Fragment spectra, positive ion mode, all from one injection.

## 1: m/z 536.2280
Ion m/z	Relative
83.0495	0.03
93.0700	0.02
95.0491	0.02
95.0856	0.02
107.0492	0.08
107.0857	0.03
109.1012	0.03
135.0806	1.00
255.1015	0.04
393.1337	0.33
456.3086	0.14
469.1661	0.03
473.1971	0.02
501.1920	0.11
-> C30H34NO8+; most likely C30H30O8 as [M+NH4]+. No structure assigned. tR 10.1 min.
Fragment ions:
107.0492 C7H7O+
135.0806 C9H11O+
393.1337 C23H21O6+
501.1920 C30H29O7+

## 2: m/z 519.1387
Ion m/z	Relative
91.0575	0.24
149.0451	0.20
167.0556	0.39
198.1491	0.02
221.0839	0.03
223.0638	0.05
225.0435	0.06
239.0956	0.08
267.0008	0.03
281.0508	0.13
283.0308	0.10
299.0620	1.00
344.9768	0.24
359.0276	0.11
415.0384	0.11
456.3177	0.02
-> No confident match or formula. tR 11.3 min.

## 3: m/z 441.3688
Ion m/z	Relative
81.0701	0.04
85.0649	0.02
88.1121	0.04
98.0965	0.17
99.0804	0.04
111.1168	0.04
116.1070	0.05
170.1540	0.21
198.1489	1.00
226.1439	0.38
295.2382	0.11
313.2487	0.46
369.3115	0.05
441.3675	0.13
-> The ion is C25H49N2O4+. tR 10.3 min.
Fragment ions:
88.1121 C5H14N+
98.0965 C6H12N+
111.1168 C8H15+
116.1070 C6H14NO+
170.1540 C10H20NO+
198.1489 C11H20NO2+
226.1439 C12H20NO3+
295.2382 C17H31N2O2+
313.2487 C17H33N2O3+
369.3115 C21H41N2O3+
441.3675 C25H49N2O4+ precursor

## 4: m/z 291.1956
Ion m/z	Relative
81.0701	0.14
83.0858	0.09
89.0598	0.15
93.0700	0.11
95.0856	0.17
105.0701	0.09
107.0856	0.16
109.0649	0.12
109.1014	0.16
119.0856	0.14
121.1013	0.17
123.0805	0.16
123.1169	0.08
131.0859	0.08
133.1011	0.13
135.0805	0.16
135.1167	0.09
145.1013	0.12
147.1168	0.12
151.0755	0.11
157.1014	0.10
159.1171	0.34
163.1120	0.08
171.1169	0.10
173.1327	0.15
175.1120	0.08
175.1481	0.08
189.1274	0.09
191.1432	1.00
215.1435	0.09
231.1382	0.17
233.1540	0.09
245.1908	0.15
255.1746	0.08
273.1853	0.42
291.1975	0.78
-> Unassigned. tR 10.1 min.

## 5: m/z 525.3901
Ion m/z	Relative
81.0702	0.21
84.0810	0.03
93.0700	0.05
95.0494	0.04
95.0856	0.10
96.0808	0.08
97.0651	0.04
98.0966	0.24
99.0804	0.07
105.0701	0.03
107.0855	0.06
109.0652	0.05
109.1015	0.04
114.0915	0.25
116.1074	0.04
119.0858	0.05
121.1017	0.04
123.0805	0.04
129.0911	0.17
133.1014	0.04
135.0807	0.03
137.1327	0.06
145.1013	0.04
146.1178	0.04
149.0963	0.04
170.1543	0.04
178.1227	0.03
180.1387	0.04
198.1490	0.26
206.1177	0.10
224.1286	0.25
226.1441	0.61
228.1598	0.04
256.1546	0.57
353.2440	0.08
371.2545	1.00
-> The ion is C29H53N2O6+. tR 10.2 min.
Fragment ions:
81.0702 C6H9+
93.0700 C7H9+
95.0856 C7H11+
96.0808 C6H10N+
98.0966 C6H12N+
99.0804 C6H11O+
107.0855 C8H11+
109.0652 C7H9O+
114.0915 C6H12NO+
116.1074 C6H14NO+
119.0858 C9H11+
129.0911 C7H13O2+
137.1327 C10H17+
145.1013 C11H13+
198.1490 C11H20NO2+
206.1177 C12H16NO2+
224.1286 C12H18NO3+
226.1441 C12H20NO3+
256.1546 C13H22NO4+
353.2440 C19H33N2O4+
371.2545 C19H35N2O5+

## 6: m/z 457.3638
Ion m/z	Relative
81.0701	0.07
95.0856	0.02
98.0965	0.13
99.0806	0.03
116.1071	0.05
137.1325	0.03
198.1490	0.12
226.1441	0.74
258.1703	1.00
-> Formula only (level 4): C25H48N2O5, [M+H]+. tR 10.4 min.
Fragment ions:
81.0701 C6H9+
98.0965 C6H12N+
116.1071 C6H14NO+
198.1490 C11H20NO2+
226.1441 C12H20NO3+
258.1703 C13H24NO4+

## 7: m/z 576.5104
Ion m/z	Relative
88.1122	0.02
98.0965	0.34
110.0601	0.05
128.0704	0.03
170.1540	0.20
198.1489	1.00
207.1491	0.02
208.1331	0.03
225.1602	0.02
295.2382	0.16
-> Best formula C35H65N3O3 as [M+H]+; not identified further. tR 11.6 min.
Fragment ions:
98.0965 C6H12N+
110.0601 C6H8NO+
170.1540 C10H20NO+
198.1489 C11H20NO2+
295.2382 C17H31N2O2+

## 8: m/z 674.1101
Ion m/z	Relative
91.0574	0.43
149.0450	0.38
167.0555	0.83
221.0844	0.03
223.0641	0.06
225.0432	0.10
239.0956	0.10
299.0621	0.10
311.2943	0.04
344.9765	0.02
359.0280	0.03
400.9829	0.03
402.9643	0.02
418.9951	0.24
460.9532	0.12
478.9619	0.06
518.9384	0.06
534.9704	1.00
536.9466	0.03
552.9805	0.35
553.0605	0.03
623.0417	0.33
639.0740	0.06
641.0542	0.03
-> Unknown. tR 11.5 min.

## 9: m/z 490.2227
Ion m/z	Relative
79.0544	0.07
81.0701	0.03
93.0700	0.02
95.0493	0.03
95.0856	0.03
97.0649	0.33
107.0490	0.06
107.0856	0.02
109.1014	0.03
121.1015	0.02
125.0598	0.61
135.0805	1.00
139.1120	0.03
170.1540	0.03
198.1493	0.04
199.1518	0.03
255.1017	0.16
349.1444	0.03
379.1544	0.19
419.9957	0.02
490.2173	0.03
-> C29H32NO6+; most likely C29H28O6 as [M+NH4]+. No structure assigned. tR 10.3 min.
Fragment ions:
79.0544 C6H7+
97.0649 C6H9O+
107.0490 C7H7O+
125.0598 C7H9O2+
135.0805 C9H11O+
198.1493 C11H20NO2+
255.1017 C16H15O3+
379.1544 C23H23O5+
490.2173 C29H32NO6+ precursor

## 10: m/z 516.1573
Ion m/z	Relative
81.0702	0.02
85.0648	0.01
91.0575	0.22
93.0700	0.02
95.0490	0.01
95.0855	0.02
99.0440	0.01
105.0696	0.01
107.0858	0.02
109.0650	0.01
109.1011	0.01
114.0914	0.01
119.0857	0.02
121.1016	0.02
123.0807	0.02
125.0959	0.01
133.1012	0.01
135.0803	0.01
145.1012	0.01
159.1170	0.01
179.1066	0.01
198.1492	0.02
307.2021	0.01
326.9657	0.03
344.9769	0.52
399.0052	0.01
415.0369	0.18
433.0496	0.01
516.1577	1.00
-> No annotation. tR 10.1 min.

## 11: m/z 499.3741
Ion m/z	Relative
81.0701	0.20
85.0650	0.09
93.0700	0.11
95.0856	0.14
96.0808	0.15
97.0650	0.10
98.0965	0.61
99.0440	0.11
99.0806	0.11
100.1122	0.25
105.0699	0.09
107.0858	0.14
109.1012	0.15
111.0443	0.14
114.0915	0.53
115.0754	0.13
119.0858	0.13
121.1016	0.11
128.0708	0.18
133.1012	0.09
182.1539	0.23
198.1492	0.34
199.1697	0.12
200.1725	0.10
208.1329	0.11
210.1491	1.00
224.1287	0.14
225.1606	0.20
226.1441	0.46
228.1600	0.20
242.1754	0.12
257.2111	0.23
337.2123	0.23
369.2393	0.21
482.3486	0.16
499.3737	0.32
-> Tentative composition C27H51N2O6+. tR 10.1 min.
Fragment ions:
81.0701 C6H9+
85.0650 C5H9O+
93.0700 C7H9+
95.0856 C7H11+
96.0808 C6H10N+
97.0650 C6H9O+
98.0965 C6H12N+
99.0440 C5H7O2+
99.0806 C6H11O+
100.1122 C6H14N+
105.0699 C8H9+
107.0858 C8H11+
109.1012 C8H13+
111.0443 C6H7O2+
114.0915 C6H12NO+
115.0754 C6H11O2+
119.0858 C9H11+
121.1016 C9H13+
133.1012 C10H13+
182.1539 C11H20NO+
198.1492 C11H20NO2+
199.1697 C12H23O2+
208.1329 C12H18NO2+
210.1491 C12H20NO2+
224.1287 C12H18NO3+
225.1606 C12H21N2O2+
226.1441 C12H20NO3+
228.1600 C12H22NO3+
242.1754 C13H24NO3+
257.2111 C15H29O3+
369.2393 C19H33N2O5+
482.3486 C27H48NO6+
499.3737 C27H51N2O6+ precursor

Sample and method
Source given for the study: environmental samples
Mass spectrometer: Q Exactive
Study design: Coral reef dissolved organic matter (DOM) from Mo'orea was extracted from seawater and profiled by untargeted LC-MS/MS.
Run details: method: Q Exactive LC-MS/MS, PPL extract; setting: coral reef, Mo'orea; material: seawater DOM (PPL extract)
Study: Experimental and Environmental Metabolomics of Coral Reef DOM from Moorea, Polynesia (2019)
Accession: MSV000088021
